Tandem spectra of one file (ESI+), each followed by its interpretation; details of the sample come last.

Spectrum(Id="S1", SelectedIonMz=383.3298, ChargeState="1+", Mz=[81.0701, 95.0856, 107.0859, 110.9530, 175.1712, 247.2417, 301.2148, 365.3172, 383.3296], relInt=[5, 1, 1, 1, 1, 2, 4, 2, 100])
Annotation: The ion is C27H43O+. Likely class: Steroids and steroid derivatives. Estimated probability 1.00. It comes off at 1345 s. CE 25.
Annotated peaks: 81.0701 C6H9+; 95.0856 C7H11+; 107.0859 C8H11+; 247.2417 C18H31+ (loss of C9H12O); 383.3296 precursor
Candidates, with the chance of each: 3,5-cholestadien-7-one, CC(C)CCCC(C)C1CCC2C3C(=O)C=C4C=CCCC4(C)C3CCC12C as [M+H]+ (0.29); 7-Oxocholesterol, CC(C)CCCC(C)C1CCC2C3C(=O)C=C4CC(O)CCC4(C)C3CCC12C as [M+H-H2O]+ (0.13); CC(C)CCCC(C)C1CCC2C3C(C=O)=C4C=CCCC4(C)C3CCC12C as [M+H]+ (0.07); CC1=C(C#CC2=CCCC3(C)C2CCC3C(C)CCCC(C)C)CC(O)CC1 as [M+H]+ (0.05); CC(C)CCCC(C)C1CCC2C3CC(=O)C4=CC=CCC4(C)C3CCC12C as [M+H]+ (0.03); not listed (0.43)

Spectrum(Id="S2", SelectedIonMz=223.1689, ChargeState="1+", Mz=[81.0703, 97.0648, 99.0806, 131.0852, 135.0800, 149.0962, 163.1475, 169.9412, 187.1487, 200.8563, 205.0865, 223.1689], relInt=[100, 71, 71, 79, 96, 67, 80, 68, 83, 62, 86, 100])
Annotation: The ion is C14H23O2+. Estimated probability 0.99. It comes off at 1346 s. CE 25.
Annotated peaks: 81.0703 C6H9+ (loss of C8H14O2); 97.0648 C6H9O+ (loss of C8H14O); 99.0806 C6H11O+ (loss of C8H12O); 135.0800 C9H11O+ (loss of C5H12O); 149.0962 C10H13O+ (loss of C4H10O); 163.1475 C12H19+ (loss of C2H4O2); 187.1487 C14H19+ (loss of 2 H2O); 223.1689 precursor
Candidates for C14H22O2 [M+H]+, with the chance of each: Rishitin, C=C(C)C1CCC2=C(C1)C(C)C(O)C(O)C2 (0.30); CC(O)CCC1C(C2=CCCC2=O)C1(C)C (0.05); C=C(C)C1CCC2(C)CCC(=O)CC2(O)C1 (0.04); not listed (0.61)

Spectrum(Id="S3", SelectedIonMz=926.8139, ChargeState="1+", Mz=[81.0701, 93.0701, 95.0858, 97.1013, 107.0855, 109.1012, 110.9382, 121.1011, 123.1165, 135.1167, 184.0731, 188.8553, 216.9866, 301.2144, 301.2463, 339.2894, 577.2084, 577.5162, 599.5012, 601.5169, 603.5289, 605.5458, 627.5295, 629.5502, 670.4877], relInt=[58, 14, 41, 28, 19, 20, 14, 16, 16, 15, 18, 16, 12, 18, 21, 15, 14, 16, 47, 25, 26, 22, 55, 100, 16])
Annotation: [M+NH4]+ of TG 56:5, C59H104O6 (rule-based lipid annotation). It comes off at 1347 s. CE 25.
Annotated peaks: 81.0701 C6H9+; 93.0701 C7H9+; 95.0858 C7H11+; 97.1013 C7H13+; 107.0855 C8H11+; 109.1012 C8H13+; 121.1011 C9H13+; 123.1165 C9H15+; 135.1167 C10H15+; 339.2894 C21H39O3+; 629.5502 C41H73O4+

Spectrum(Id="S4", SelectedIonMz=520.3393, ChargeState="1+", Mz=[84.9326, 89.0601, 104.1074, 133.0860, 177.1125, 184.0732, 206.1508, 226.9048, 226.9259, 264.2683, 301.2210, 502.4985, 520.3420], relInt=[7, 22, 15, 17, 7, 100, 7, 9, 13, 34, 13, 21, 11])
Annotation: Level 3: LPC 18:2 | C26H50NO7P | [M+H]+. It comes off at 1348 s. CE 25.
Annotated peaks: 104.1074 C5H14NO+; 184.0732 C5H15NO4P+; 264.2683 C18H34N+; 520.3420 precursor

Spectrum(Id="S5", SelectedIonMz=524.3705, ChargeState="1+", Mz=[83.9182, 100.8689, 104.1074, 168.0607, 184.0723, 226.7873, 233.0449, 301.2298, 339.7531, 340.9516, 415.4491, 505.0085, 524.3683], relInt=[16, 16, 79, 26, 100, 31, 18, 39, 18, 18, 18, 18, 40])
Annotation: Level 3: LPC 18:0 | C26H54NO7P | [M+H]+. It comes off at 1348 s. CE 25.
Annotated peaks: 104.1074 C5H14NO+; 524.3683 precursor

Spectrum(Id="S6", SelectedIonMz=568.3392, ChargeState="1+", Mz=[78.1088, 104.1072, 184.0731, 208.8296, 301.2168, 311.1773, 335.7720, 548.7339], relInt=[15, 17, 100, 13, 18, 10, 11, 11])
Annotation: Lipid: LPC 22:6 (C30H50NO7P, [M+H]+). The chain is known only by its carbons and double bonds. It comes off at 1348 s. CE 25.
Annotated peaks: 104.1072 C5H14NO+; 184.0731 C5H15NO4P+; 301.2168 C20H29O2+; 311.1773 C17H28O3P+

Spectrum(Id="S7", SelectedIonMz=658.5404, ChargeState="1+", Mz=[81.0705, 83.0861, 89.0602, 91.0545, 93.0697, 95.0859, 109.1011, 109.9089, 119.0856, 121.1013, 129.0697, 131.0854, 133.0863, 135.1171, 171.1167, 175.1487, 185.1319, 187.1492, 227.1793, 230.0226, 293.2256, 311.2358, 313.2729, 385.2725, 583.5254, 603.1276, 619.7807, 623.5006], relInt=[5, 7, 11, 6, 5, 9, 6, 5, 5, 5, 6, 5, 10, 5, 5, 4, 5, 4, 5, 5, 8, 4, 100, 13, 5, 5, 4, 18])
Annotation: diacylglycerol; DG 16:0_22:6; C41H68O5; [M+NH4]+. It comes off at 1348 s. CE 25.
Annotated peaks: 81.0705 C6H9+; 83.0861 C6H11+; 91.0545 C7H7+; 93.0697 C7H9+; 95.0859 C7H11+; 109.1011 C8H13+; 119.0856 C9H11+; 121.1013 C9H13+; 129.0697 C10H9+; 131.0854 C10H11+; 135.1171 C10H15+; 171.1167 C13H15+; 175.1487 C13H19+; 185.1319 C14H17+; 187.1492 C14H19+; 227.1793 C17H23+; 293.2256 C22H29+; 313.2729 C19H37O3+

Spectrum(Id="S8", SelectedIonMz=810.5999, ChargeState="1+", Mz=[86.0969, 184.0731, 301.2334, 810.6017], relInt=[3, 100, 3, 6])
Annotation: phosphatidylcholine; PC 38:4; C46H84NO8P; [M+H]+. It comes off at 1349 s. CE 25.
Annotated peaks: 184.0731 C5H15NO4P+; 810.6017 precursor

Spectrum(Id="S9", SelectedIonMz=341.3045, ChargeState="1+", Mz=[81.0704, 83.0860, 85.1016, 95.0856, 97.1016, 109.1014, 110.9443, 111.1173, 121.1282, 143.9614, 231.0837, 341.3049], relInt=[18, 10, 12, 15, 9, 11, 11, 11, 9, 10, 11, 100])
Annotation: The ion is C21H41O3+. May be an in-source fragment. Estimated probability 0.98. It comes off at 1350 s. CE 25.
Annotated peaks: 81.0704 C6H9+; 83.0860 C6H11+; 85.1016 C6H13+; 95.0856 C7H11+; 97.1016 C7H13+; 109.1014 C8H13+; 111.1173 C8H15+; 341.3049 precursor

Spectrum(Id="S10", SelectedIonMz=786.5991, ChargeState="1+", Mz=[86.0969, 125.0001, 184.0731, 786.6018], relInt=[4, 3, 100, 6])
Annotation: The ion is C44H85NO8P+. Likely class: Glycerophospholipids. Estimated probability 1.00. It comes off at 1350 s. CE 25.
Annotated peaks: 86.0969 C5H12N+; 184.0731 C5H15NO4P+; 786.6018 precursor

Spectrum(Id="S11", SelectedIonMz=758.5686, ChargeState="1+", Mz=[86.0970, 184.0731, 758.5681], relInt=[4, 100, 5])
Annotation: Lipid PC 34:2 (C42H80NO8P, [M+H]+); chains and positions are not fixed. Estimated probability 0.99. It comes off at 1350 s. CE 25.
Annotated peaks: 184.0731 C5H15NO4P+; 758.5681 precursor

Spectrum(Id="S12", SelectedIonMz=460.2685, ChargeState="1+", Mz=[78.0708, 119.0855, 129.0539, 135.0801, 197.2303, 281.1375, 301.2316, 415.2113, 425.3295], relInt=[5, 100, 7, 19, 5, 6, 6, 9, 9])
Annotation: No annotation. It comes off at 1351 s. CE 25.

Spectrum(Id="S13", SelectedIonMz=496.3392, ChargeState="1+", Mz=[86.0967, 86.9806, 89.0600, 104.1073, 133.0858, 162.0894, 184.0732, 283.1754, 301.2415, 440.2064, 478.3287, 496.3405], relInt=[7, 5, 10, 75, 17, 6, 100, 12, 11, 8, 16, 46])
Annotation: LPC 16:0, C24H50NO7P, [M+H]+; lysophosphatidylcholine by its class-specific fragments. It comes off at 1351 s. CE 25.
Annotated peaks: 86.0967 C5H12N+; 104.1073 C5H14NO+; 184.0732 C5H15NO4P+; 478.3287 C24H49NO6P+ (loss of H2O); 496.3405 precursor

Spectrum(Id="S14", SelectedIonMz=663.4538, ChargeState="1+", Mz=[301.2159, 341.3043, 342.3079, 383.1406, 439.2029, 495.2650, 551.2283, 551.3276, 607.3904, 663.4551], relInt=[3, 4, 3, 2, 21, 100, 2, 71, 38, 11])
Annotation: Level 2: Tris(2,4-di-tert-butylphenyl)phosphate | C42H63O4P | [M+H]+ | CC(C)(C)c1ccc(OP(=O)(Oc2ccc(C(C)(C)C)cc2C(C)(C)C)Oc2ccc(C(C)(C)C)cc2C(C)(C)C)c(C(C)(C)C)c1. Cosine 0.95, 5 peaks. It comes off at 1352 s. CE 25.
Annotated peaks: 383.1406 C22H24O4P+; 439.2029 C26H32O4P+; 495.2650 C30H40O4P+ (loss of C12H24); 551.3276 C34H48O4P+ (loss of C8H16); 607.3904 C38H56O4P+ (loss of C4H8); 663.4551 precursor

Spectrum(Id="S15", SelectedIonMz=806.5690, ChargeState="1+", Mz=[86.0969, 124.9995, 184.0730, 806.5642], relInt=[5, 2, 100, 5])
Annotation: Lipid PC 38:6 (C46H80NO8P, [M+H]+); chains and positions are not fixed. Estimated probability 0.97. It comes off at 1352 s. CE 25.
Annotated peaks: 86.0969 C5H12N+; 184.0730 C5H15NO4P+; 806.5642 precursor

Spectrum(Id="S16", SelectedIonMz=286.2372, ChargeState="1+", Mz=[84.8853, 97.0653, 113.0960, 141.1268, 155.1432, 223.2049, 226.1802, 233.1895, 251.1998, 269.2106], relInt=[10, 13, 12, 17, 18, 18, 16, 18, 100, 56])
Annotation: Likely formula C16H28O3 ([M+NH4]+, ion C16H32NO3+). Estimated probability 0.83. It comes off at 1352 s. CE 25.
Annotated peaks: 97.0653 C6H9O+ (loss of C10H23NO2); 113.0960 C7H13O+ (loss of C9H19NO2); 141.1268 C9H17O+ (loss of C7H15NO2); 155.1432 C10H19O+ (loss of C6H13NO2); 226.1802 C13H24NO2+ (loss of C3H8O); 233.1895 C16H25O+ (loss of 2 H2O + NH3); 251.1998 C16H27O2+ (loss of H2O + NH3); 269.2106 C16H29O3+ (loss of NH3)

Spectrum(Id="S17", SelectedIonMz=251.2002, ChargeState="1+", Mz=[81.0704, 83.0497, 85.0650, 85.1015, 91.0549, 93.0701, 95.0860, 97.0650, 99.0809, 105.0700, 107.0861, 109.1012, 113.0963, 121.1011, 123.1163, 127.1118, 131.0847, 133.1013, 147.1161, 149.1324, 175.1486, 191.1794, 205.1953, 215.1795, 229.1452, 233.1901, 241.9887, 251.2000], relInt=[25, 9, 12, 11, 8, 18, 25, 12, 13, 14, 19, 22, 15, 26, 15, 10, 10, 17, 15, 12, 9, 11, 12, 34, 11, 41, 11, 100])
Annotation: The ion is C16H27O2+. Estimated probability 1.00. It comes off at 1353 s. CE 25.
Annotated peaks: 81.0704 C6H9+ (loss of C10H18O2); 83.0497 C5H7O+ (loss of C11H20O); 85.0650 C5H9O+ (loss of C11H18O); 85.1015 C6H13+ (loss of C10H14O2); 91.0549 C7H7+ (loss of C9H20O2); 93.0701 C7H9+ (loss of C9H18O2); 95.0860 C7H11+ (loss of C9H16O2); 97.0650 C6H9O+ (loss of C10H18O); 99.0809 C6H11O+ (loss of C10H16O); 105.0700 C8H9+ (loss of C8H18O2); 107.0861 C8H11+ (loss of C8H16O2); 109.1012 C8H13+ (loss of C8H14O2); 113.0963 C7H13O+ (loss of C9H14O); 121.1011 C9H13+ (loss of C7H14O2); 123.1163 C9H15+ (loss of C7H12O2); 127.1118 C8H15O+ (loss of C8H12O); 133.1013 C10H13+ (loss of C6H14O2); 147.1161 C11H15+ (loss of C5H12O2); 149.1324 C11H17+ (loss of C5H10O2); 175.1486 C13H19+ (loss of C3H8O2); 191.1794 C14H23+ (loss of C2H4O2); 205.1953 C15H25+ (loss of CH2O2); 215.1795 C16H23+ (loss of 2 H2O); 233.1901 C16H25O+ (loss of H2O); 251.2000 precursor

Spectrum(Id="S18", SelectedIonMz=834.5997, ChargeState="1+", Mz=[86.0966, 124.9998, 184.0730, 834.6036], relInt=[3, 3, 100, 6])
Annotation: Likely formula C48H84NO8P ([M+H]+, ion C48H85NO8P+). Estimated probability 1.00. It comes off at 1354 s. CE 25.
Annotated peaks: 184.0730 C5H15NO4P+; 834.6036 precursor

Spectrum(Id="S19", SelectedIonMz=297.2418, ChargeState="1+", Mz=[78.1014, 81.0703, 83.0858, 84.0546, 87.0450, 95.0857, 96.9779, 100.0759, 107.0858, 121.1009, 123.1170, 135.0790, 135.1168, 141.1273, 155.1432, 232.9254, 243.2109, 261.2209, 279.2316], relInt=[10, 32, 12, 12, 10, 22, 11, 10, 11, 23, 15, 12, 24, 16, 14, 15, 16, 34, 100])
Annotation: The ion is C18H33O3+. Estimated probability 1.00. It comes off at 1354 s. CE 25.
Annotated peaks: 81.0703 C6H9+; 83.0858 C6H11+; 87.0450 C4H7O2+; 95.0857 C7H11+; 107.0858 C8H11+ (loss of C10H22O3); 121.1009 C9H13+ (loss of C9H20O3); 123.1170 C9H15+ (loss of C9H18O3); 135.1168 C10H15+ (loss of C8H18O3); 141.1273 C9H17O+ (loss of C9H16O2); 155.1432 C10H19O+ (loss of C8H14O2); 243.2109 C18H27+ (loss of 3 H2O); 261.2209 C18H29O+ (loss of 2 H2O); 279.2316 C18H31O2+ (loss of H2O)

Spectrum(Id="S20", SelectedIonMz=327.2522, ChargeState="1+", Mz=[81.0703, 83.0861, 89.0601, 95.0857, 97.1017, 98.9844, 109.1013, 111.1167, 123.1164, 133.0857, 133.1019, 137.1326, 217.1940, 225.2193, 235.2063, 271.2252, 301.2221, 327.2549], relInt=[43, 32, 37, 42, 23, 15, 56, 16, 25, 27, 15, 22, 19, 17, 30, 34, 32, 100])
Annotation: The ion is C19H35O4+. Estimated probability 0.98. It comes off at 1354 s. CE 25.
Annotated peaks: 81.0703 C6H9+; 83.0861 C6H11+; 95.0857 C7H11+; 97.1017 C7H13+; 109.1013 C8H13+; 111.1167 C8H15+; 123.1164 C9H15+; 133.1019 C10H13+ (loss of C9H22O4); 137.1326 C10H17+ (loss of C9H18O4); 235.2063 C16H27O+ (loss of C3H8O3); 327.2549 precursor

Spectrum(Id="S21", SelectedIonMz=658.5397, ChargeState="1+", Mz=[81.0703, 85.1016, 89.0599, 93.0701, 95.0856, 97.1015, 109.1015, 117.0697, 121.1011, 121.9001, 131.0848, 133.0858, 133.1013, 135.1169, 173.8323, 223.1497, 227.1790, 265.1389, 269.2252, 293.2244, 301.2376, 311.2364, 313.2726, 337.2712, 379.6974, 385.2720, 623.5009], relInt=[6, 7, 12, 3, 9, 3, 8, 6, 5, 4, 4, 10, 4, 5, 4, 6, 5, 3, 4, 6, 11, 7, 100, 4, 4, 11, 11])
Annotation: Fragments are those of a diacylglycerol. Mass fits DG 16:0_22:6, C41H68O5, as [M+NH4]+. It comes off at 1356 s. CE 25.
Annotated peaks: 81.0703 C6H9+; 85.1016 C6H13+; 95.0856 C7H11+; 109.1015 C8H13+; 117.0697 C9H9+; 121.1011 C9H13+; 131.0848 C10H11+; 133.1013 C10H13+; 135.1169 C10H15+; 227.1790 C17H23+; 301.2376 C17H33O4+; 311.2364 C22H31O+

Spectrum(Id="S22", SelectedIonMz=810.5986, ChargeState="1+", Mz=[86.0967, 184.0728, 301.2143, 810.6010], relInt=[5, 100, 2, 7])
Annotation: Level 3: PC 38:4 | C46H84NO8P | [M+H]+. It comes off at 1356 s. CE 25.
Annotated peaks: 86.0967 C5H12N+; 184.0728 C5H15NO4P+; 810.6010 precursor

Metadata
Sample origin: Mus musculus
MS platform: Thermo Q Exactive Plus Orbitrap
Run details: treatment: 24 h fasting, no NAC; method: positive mode, reversed phase C18; genotype: wild type; material: liver; chromatography: Reversed phase; ACQUITY UPLC CSH C18 (100 x 2.1mm,1.7um)
Study: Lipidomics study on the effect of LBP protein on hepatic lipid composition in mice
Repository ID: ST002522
